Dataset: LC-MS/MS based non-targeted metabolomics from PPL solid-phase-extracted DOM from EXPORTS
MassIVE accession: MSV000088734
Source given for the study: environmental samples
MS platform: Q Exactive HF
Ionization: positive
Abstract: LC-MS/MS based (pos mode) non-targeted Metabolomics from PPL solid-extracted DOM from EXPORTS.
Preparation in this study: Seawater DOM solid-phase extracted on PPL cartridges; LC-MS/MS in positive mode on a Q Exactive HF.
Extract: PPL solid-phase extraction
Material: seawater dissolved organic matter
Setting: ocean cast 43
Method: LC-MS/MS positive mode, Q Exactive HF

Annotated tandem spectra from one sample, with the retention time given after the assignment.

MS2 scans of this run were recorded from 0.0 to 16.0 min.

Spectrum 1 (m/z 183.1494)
71.0498 -> 26
74.0971 -> 53 C4H12N+
88.0763 -> 101 C4H10NO+ (C6H9N lost)
109.0650 -> 31
113.1077 -> 1000 C6H13N2+ (C4H6O lost)
113.9639 -> 20
114.0914 -> 36
123.0807 -> 40
137.0960 -> 24
155.0855 -> 28
183.1493 -> 134 C10H19N2O+ (precursor)
Result: The ion is C10H19N2O+. Retention time: 3.9 min.

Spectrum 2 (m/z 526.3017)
57.0705 -> 115 C4H9+
74.0971 -> 1000 C4H12N+
169.1741 -> 25
178.8260 -> 24
Result: The ion is C27H44NO9+. This ion alone may not settle the call. Retention time: 8.3 min.

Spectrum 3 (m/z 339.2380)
57.0342 -> 55 C3H5O+
59.0499 -> 1000 C3H7O+
74.0971 -> 137
89.0603 -> 525 C4H9O2+
103.0757 -> 70 C5H11O2+
117.0915 -> 100 C6H13O2+
145.1010 -> 73 C11H13+
159.0804 -> 59 C11H11O+
161.0962 -> 58 C11H13O+
173.0965 -> 91 C12H13O+
187.0757 -> 57
187.1123 -> 81
201.0911 -> 68
215.1063 -> 90
219.1005 -> 65
233.1179 -> 64
257.1171 -> 59
275.1263 -> 73
Result: Likely formula C16H34O7 ([M+H]+, ion C16H35O7+). Class: Organooxygen compounds. Retention time: 4.3 min.

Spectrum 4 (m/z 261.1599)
105.0339 -> 1000 C7H5O+
123.0807 -> 112 C8H11O+
131.0855 -> 30
145.1014 -> 44 C11H13+
159.0807 -> 42 C11H11O+
159.1170 -> 35
173.0967 -> 48 C12H13O+ (C3H8N2O lost)
174.0916 -> 450 C11H12NO+ (C4H9NO lost)
187.0748 -> 30
187.1118 -> 44 C13H15O+ (C2H6N2O lost)
201.0910 -> 60 C13H13O2+ (C2H8N2 lost)
201.1272 -> 38
215.1069 -> 52 C14H15O2+ (CH6N2 lost)
215.1421 -> 35
216.1384 -> 221 C14H18NO+ (CH3NO lost)
218.0525 -> 31
244.1335 -> 239 C15H18NO2+ (NH3 lost)
261.1595 -> 191 C15H21N2O2+ (precursor)
Result: Likely formula C15H20N2O2 ([M+H]+, ion C15H21N2O2+). Retention time: 4.6 min.

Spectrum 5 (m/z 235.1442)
105.0703 -> 49 C8H9+
119.0861 -> 76 C9H11+
131.0860 -> 46 C10H11+
133.0652 -> 41 C9H9O+
133.1017 -> 49 C10H13+
145.1013 -> 41 C11H13+ (C2H6N2O2 lost)
147.0805 -> 96 C10H11O+ (C3H8N2O lost)
161.0598 -> 42 C10H9O2+ (C3H10N2 lost)
161.0962 -> 80 C11H13O+ (C2H6N2O lost)
175.0754 -> 117 C11H11O2+ (C2H8N2 lost)
175.1122 -> 68 C12H15O+ (CH4N2O lost)
189.0911 -> 88 C12H13O2+ (CH6N2 lost)
189.1270 -> 55
190.1227 -> 1000 C12H16NO+ (CH3NO lost)
191.1303 -> 121 C12H17NO+•
217.0875 -> 42
217.9093 -> 56
235.1437 -> 282 C13H19N2O2+ (precursor)
Result: The ion is C13H19N2O2+. Retention time: 4.2 min.

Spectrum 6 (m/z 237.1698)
57.0344 -> 45 C3H5O+
59.0499 -> 1000 C3H7O+
103.0758 -> 209 C5H11O2+
105.0702 -> 43 C8H9+
119.0859 -> 55 C9H11+
121.1019 -> 49 C9H13+
131.0863 -> 42
135.0809 -> 71 C9H11O+
145.1014 -> 43
147.0810 -> 48
149.0602 -> 59
149.0963 -> 68 C10H13O+ (CH12O4 lost)
163.0755 -> 67
177.0546 -> 62
177.0896 -> 74
191.0705 -> 56
191.1068 -> 70
219.0775 -> 48
Result: Likely formula C11H24O5 ([M+H]+, ion C11H25O5+). Class: Organooxygen compounds. Retention time: 3.0 min.

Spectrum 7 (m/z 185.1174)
55.0186 -> 81 C3H3O+
55.0550 -> 930 C4H7+
59.0498 -> 32
67.0549 -> 172 C5H7+
69.0342 -> 97 C4H5O+
69.0706 -> 157 C5H9+
74.0970 -> 41
79.0548 -> 246 C6H7+
81.0705 -> 199 C6H9+
83.0497 -> 52 C5H7O+
83.0861 -> 559 C6H11+
91.0548 -> 26
93.0703 -> 104 C7H9+ (C3H8O3 lost)
97.1016 -> 1000 C7H13+ (C3H4O3 lost)
107.0859 -> 312 C8H11+ (C2H6O3 lost)
111.0806 -> 33
125.0963 -> 413 C8H13O+ (C2H4O2 lost)
135.0807 -> 68 C9H11O+ (CH6O2 lost)
Result: The ion is C10H17O3+. Retention time: 8.5 min.

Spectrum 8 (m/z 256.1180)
58.0658 -> 321 C3H8N+
73.0654 -> 98 C4H9O+
83.0862 -> 542 C6H11+
101.0602 -> 351 C5H9O2+
110.0967 -> 108 C7H12N+
111.0810 -> 104 C7H11O+
118.0865 -> 103 C5H12NO2+
136.0759 -> 157 C8H10NO+
143.1066 -> 308 C8H15O2+
164.0704 -> 216 C9H10NO2+ (C3H8O3 lost)
168.1380 -> 199 C10H18NO+ (C2O4 lost)
171.1012 -> 90 C9H15O3+ (C3H3NO2 lost)
192.0654 -> 507 C10H10NO3+ (C2H8O2 lost)
196.0977 -> 419 C10H14NO3+ (C2H4O2 lost)
196.1333 -> 643
224.0918 -> 1000 C11H14NO4+ (CH4O lost)
224.1283 -> 162
228.1599 -> 134
Result: The ion is C12H18NO5+. Retention time: 3.9 min.

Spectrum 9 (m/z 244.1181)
81.0708 -> 28
109.0650 -> 29
124.0757 -> 190 C7H10NO+
152.0703 -> 77 C8H10NO2+ (C3H8O3 lost)
156.1023 -> 154 C8H14NO2+ (C3H4O3 lost)
184.0971 -> 747 C9H14NO3+ (C2H4O2 lost)
212.0678 -> 27
212.0918 -> 1000 C10H14NO4+ (CH4O lost)
216.1034 -> 23
222.0450 -> 21
Result: Likely formula C11H17NO5 ([M+H]+, ion C11H18NO5+). Class: Carboxylic acids and derivatives. Retention time: 4.0 min.

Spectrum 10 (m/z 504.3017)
57.0706 -> 101 C4H9+
59.0499 -> 36
74.0971 -> 1000
89.0602 -> 93 C4H9O2+
117.0547 -> 114 C5H9O3+
133.0853 -> 35
258.8754 -> 31
303.3238 -> 62
466.0656 -> 39
Result: The ion is C21H46NO12+. Retention time: 4.1 min.

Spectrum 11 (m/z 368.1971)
58.0659 -> 55 C3H8N+
74.0971 -> 23
181.0650 -> 1000 C13H9O+
238.1228 -> 224 C16H16NO+
266.1177 -> 298 C17H16NO2+
Result: Ion formula probably C21H26N3O3+. Retention time: 6.1 min.

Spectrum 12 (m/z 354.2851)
57.0342 -> 60 C3H5O+
59.0499 -> 1000 C3H7O+
74.0971 -> 204
109.0653 -> 23
117.0914 -> 358 C6H13O2+
123.0805 -> 22
159.0806 -> 30
173.0967 -> 25
175.1322 -> 67
218.0556 -> 35
220.1012 -> 26
234.1126 -> 26
248.1301 -> 25
276.1246 -> 39
290.1431 -> 25
309.2272 -> 26
322.1284 -> 33
336.1478 -> 30
Result: The ion is C17H40NO6+. Retention time: 4.6 min.

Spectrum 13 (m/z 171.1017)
55.0186 -> 55 C3H3O+
55.0550 -> 496 C4H7+
67.0550 -> 40 C5H7+
69.0705 -> 277 C5H9+
72.0451 -> 254
79.0549 -> 27
83.0861 -> 1000 C6H11+ (C3H4O3 lost)
89.0715 -> 296
93.0704 -> 79 C7H9+ (C2H6O3 lost)
95.0862 -> 24
97.0653 -> 23
111.0808 -> 137 C7H11O+ (C2H4O2 lost)
121.0649 -> 30
143.0858 -> 30
148.9773 -> 48
156.0937 -> 41
171.0996 -> 29
Result: The ion is C9H15O3+. Retention time: 7.4 min.

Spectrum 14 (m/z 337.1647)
59.0500 -> 131 C3H7O+
107.0861 -> 78 C8H11+
119.0861 -> 72 C9H11+
121.1019 -> 68 C9H13+
145.1013 -> 72 C11H13+
157.1013 -> 82 C12H13+
159.1171 -> 81 C12H15+
161.0965 -> 73 C11H13O+
171.1170 -> 91 C13H15+
175.1123 -> 77 C12H15O+
181.0651 -> 1000 C13H9O+
203.1070 -> 95 C13H15O2+
231.1384 -> 111 C15H19O2+
235.1332 -> 65 C14H19O3+
250.1226 -> 80
259.1341 -> 81 C16H19O3+ (C2H6O3 lost)
273.1505 -> 67
320.1645 -> 68
Result: Likely formula C18H24O6 ([M+H]+, ion C18H25O6+). Retention time: 6.7 min.

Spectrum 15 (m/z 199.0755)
55.0549 -> 20
69.0706 -> 50
74.0971 -> 342
83.0860 -> 21
93.0702 -> 27
100.0762 -> 106
121.1020 -> 33
143.0856 -> 24
153.0701 -> 173 C12H9+ (CH2O2 lost)
157.1015 -> 24
181.0649 -> 1000 C13H9O+ (H2O lost)
199.0754 -> 26 C13H11O2+ (precursor)
Result: Likely formula C13H10O2 ([M+H]+, ion C13H11O2+). Retention time: 7.3 min.
Structure candidates for C13H10O2 [M+H]+, most likely first: Xanthydrol, OC1c2ccccc2Oc2ccccc21, p=5%; 4-phenylbenzoic-acid, O=C(O)c1ccc(-c2ccccc2)cc1, p=4%; 2-phenylbenzoic acid, O=C(O)c1ccccc1-c1ccccc1, p=3%; not listed, p=88%

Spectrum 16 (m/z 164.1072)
72.0451 -> 638 C3H6NO+ (C7H8 lost)
93.0704 -> 106 C7H9+ (C3H5NO lost)
109.0651 -> 19
119.0495 -> 809 C8H7O+ (C2H7N lost)
140.9821 -> 38
164.1071 -> 1000 C10H14NO+ (precursor)
Result: Likely formula C10H13NO ([M+H]+, ion C10H14NO+). Retention time: 5.1 min.
Structure candidates for C10H13NO [M+H]+, most likely first: N,N,4-trimethylbenzamide, Cc1ccc(C(=O)N(C)C)cc1, p=9%; n,n,3-trimethylbenzamide, Cc1cccc(C(=O)N(C)C)c1, p=8%; N,N-dimethylcyclohepta-2,4,6-triene-1-carboxamide, CN(C)C(=O)C1C=CC=CC=C1, p=4%; not listed, p=79%

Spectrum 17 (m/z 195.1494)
55.0550 -> 24
58.0658 -> 1000 C3H8N+
68.0501 -> 30
69.0705 -> 39
83.0861 -> 106 C6H11+
93.0703 -> 46 C7H9+
110.0968 -> 272 C7H12N+ (C4H7NO lost)
138.0912 -> 22
195.1492 -> 30 C11H19N2O+ (precursor)
Result: The ion is C11H19N2O+. Retention time: 3.0 min.

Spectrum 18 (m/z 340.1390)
74.0971 -> 1000 C4H12N+
108.0449 -> 257 C6H6NO+
114.0919 -> 221 C6H12NO+
162.0920 -> 265 C10H12NO+
168.0653 -> 323 C8H10NO3+
206.0810 -> 427 C11H12NO3+
217.7833 -> 208
234.1135 -> 227 C13H16NO3+
248.0920 -> 755 C13H14NO4+ (C3H8O3 lost)
262.1074 -> 294 C14H16NO4+ (C2H6O3 lost)
266.1023 -> 919 C13H16NO5+ (C3H6O2 lost)
276.1264 -> 183
280.1188 -> 322 C14H18NO5+ (C2H4O2 lost)
290.1039 -> 146 C15H16NO5+ (CH6O2 lost)
294.1349 -> 142 C15H20NO5+ (CH2O2 lost)
308.1136 -> 261 C15H18NO6+ (CH4O lost)
322.1307 -> 325
340.1378 -> 365 C16H22NO7+ (precursor)
Result: Likely formula C16H21NO7 ([M+H]+, ion C16H22NO7+). Retention time: 3.6 min.

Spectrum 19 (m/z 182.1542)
55.0550 -> 207 C4H7+
67.0550 -> 372 C5H7+
69.0707 -> 238 C5H9+
81.0705 -> 1000 C6H9+
83.0861 -> 151 C6H11+ (C5H9NO lost)
91.0546 -> 107 C7H7+ (C4H13NO lost)
93.0701 -> 94 C7H9+ (C4H11NO lost)
95.0862 -> 185 C7H11+ (C4H9NO lost)
97.0651 -> 123 C6H9O+ (C5H11N lost)
105.0702 -> 192 C8H9+ (C3H11NO lost)
107.0856 -> 119 C8H11+ (C3H9NO lost)
117.9907 -> 109
119.0859 -> 145 C9H11+ (C2H9NO lost)
121.1014 -> 259 C9H13+ (C2H7NO lost)
123.1171 -> 570 C9H15+ (C2H5NO lost)
147.1170 -> 653 C11H15+ (H2O + NH3 lost)
165.1275 -> 294 C11H17O+ (NH3 lost)
182.1543 -> 295 C11H20NO+ (precursor)
Result: The ion is C11H20NO+. Retention time: 6.7 min.

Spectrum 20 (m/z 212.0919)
81.0706 -> 102 C6H9+
88.0397 -> 37
91.0544 -> 34
96.0813 -> 49 C6H10N+
109.0653 -> 65 C7H9O+
113.0961 -> 39
124.0759 -> 596 C7H10NO+ (C3H4O3 lost)
138.0917 -> 45 C8H12NO+ (C2H2O3 lost)
141.0907 -> 52 C8H13O2+ (C2HNO2 lost)
152.0702 -> 152 C8H10NO2+ (C2H4O2 lost)
152.1074 -> 34
156.1019 -> 279 C8H14NO2+ (C2O2 lost)
184.0969 -> 1000 C9H14NO3+ (CO lost)
194.0283 -> 28
194.1200 -> 25
212.0916 -> 346 C10H14NO4+ (precursor)
Result: The ion is C10H14NO4+. Retention time: 4.0 min.

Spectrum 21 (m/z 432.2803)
57.0706 -> 36
74.0971 -> 359
87.0447 -> 44 C4H7O2+
89.0603 -> 1000 C4H9O2+
107.0706 -> 25
133.0861 -> 437 C6H13O3+
177.1124 -> 88 C8H17O4+
218.0668 -> 36
Result: The ion is C18H42NO10+. Class: Organooxygen compounds. Retention time: 3.1 min.

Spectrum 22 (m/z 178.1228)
55.0185 -> 20
55.0550 -> 119 C4H7+
57.0706 -> 65 C4H9+
72.0449 -> 31
83.0861 -> 171 C6H11+ (C5H5NO lost)
86.0605 -> 36
88.0219 -> 38
97.1016 -> 169 C7H13+ (C4H3NO lost)
100.0763 -> 54 C5H10NO+ (C6H6 lost)
100.1123 -> 28
105.0339 -> 1000 C7H5O+ (C4H11N lost)
107.0859 -> 27
125.0965 -> 63 C8H13O+ (C3H3N lost)
142.1232 -> 22
178.1230 -> 547 C11H16NO+ (precursor)
Result: The ion is C11H16NO+. Retention time: 5.9 min.

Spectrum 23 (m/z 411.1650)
59.0498 -> 1000 C3H7O+
74.0970 -> 411
103.0758 -> 99 C5H11O2+
109.0652 -> 85 C7H9O+
117.0913 -> 100 C6H13O2+
157.1013 -> 88 C12H13+
163.0755 -> 88 C10H11O2+
173.0961 -> 82 C12H13O+
185.0964 -> 89 C13H13O+
187.0758 -> 81 C12H11O2+
187.1120 -> 85 C13H15O+
189.0917 -> 101 C12H13O2+
213.0915 -> 100 C14H13O2+
227.1075 -> 95 C15H15O2+
241.1229 -> 86 C16H17O2+
273.1129 -> 81 C16H17O4+
287.1287 -> 111 C17H19O4+
301.1063 -> 89
Result: Likely formula C20H26O9 ([M+H]+, ion C20H27O9+). Retention time: 5.6 min.

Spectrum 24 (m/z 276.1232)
58.0659 -> 1000 C3H8N+
117.0702 -> 53 C9H9+
145.0649 -> 356 C10H9O+
163.0755 -> 543 C10H11O2+
191.0704 -> 167 C11H11O3+ (C4H7NO lost)
216.1040 -> 29
217.7981 -> 62
230.1199 -> 22
248.1287 -> 41 C14H18NO3+ (CO lost)
258.1157 -> 28
276.1241 -> 68 C15H18NO4+ (precursor)
Result: The ion is C15H18NO4+. Class: Carboxylic acids and derivatives. Retention time: 4.1 min.

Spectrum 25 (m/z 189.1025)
68.0501 -> 31 C4H6N+
79.0549 -> 59 C6H7+
91.0548 -> 74 C7H7+ (C4H6N2O lost)
105.0702 -> 38 C8H9+ (C3H4N2O lost)
117.0700 -> 23
119.0858 -> 704 C9H11+ (C2H2N2O lost)
122.0602 -> 31 C7H8NO+ (C4H5N lost)
129.0702 -> 21
133.1012 -> 22
134.0605 -> 28 C8H8NO+ (C3H5N lost)
143.0855 -> 43
144.0813 -> 19
145.1008 -> 26
147.0810 -> 19
161.0966 -> 42
162.0915 -> 410 C10H12NO+ (HCN lost)
172.0757 -> 600 C11H10NO+ (NH3 lost)
189.1030 -> 1000 C11H13N2O+ (precursor)
Result: The ion is C11H13N2O+. Retention time: 4.3 min.

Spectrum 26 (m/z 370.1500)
57.0705 -> 91 C4H9+
74.0971 -> 1000 C4H12N+
163.0760 -> 61 C10H11O2+
185.0957 -> 70 C13H13O+
232.0955 -> 70
260.0944 -> 62
264.0877 -> 101 C13H14NO5+
274.1089 -> 75 C15H16NO4+ (C2H8O4 lost)
292.0828 -> 65 C14H14NO6+ (C3H10O2 lost)
292.1190 -> 101 C15H18NO5+ (C2H6O3 lost)
306.0988 -> 75 C15H16NO6+ (C2H8O2 lost)
307.1184 -> 63 C16H19O6+ (CH5NO2 lost)
310.1290 -> 107 C15H20NO6+ (C2H4O2 lost)
320.0760 -> 69
334.1319 -> 73
352.0984 -> 67
352.1429 -> 66
370.1487 -> 65 C17H24NO8+ (precursor)
Result: Ion formula probably C17H24NO8+. Retention time: 3.1 min.

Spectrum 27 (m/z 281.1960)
59.0499 -> 982 C3H7O+
89.0603 -> 1000 C4H9O2+
105.0702 -> 126 C8H9+
119.0858 -> 114 C9H11+
124.0759 -> 206
133.1016 -> 142 C10H13+
147.0804 -> 133 C10H11O+
161.0598 -> 146
161.0963 -> 315
175.0756 -> 218
175.1115 -> 126
189.0909 -> 153
193.0845 -> 144
217.9449 -> 139
221.0784 -> 140
235.0934 -> 135
263.1386 -> 160
281.1960 -> 127 C13H29O6+ (precursor)
Result: Likely formula C13H28O6 ([M+H]+, ion C13H29O6+). Retention time: 3.5 min.
